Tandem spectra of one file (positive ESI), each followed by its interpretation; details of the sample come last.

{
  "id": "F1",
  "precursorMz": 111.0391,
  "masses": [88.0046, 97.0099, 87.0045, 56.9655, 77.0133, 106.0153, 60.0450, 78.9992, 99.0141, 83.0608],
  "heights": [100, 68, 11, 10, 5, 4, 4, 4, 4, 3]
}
Not annotated. Eluted at 6.3 min.

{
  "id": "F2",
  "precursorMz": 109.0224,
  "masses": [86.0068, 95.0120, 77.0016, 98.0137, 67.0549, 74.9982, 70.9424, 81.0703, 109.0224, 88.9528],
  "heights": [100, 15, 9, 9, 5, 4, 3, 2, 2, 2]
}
No confident match or formula. Eluted at 6.4 min.

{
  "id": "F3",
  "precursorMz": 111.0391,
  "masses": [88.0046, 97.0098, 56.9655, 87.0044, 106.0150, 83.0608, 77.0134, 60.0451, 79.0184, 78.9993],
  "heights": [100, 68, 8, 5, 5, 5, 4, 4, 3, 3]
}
No annotation. Eluted at 6.5 min.

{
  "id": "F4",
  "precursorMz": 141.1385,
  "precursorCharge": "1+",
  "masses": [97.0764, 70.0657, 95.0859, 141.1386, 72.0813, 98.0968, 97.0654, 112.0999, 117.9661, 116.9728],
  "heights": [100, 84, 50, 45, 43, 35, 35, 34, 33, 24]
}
Ion formula C8H17N2+; adduct and structure open. Eluted at 7.0 min.
Fragment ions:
  70.0657 C4H8N+ (loss of C4H9N)
  72.0813 C4H10N+ (loss of C4H7N)
  95.0859 C7H11+ (loss of CH6N2)
  97.0764 C5H9N2+ (loss of C3H8)
  98.0968 C6H12N+ (loss of C2H5N)
  141.1386 precursor

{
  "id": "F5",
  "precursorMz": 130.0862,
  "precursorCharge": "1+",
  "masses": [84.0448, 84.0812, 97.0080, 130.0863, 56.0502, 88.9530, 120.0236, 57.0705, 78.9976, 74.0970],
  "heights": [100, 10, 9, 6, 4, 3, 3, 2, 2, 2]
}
Ion formula C6H12NO2+; adduct and structure open. Eluted at 7.1 min.
Fragment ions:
  84.0448 C4H6NO+ (loss of C2H6O)
  84.0812 C5H10N+ (loss of CH2O2)
  130.0863 precursor

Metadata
Sample origin: Golden Syrian hamster
MS platform: Q Exactive Plus
Preparation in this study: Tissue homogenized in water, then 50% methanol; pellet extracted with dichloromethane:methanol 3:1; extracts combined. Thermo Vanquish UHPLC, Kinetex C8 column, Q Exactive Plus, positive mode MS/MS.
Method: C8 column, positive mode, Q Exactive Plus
Treatment: no antibiotics
Health: uninfected
Material: gut
Data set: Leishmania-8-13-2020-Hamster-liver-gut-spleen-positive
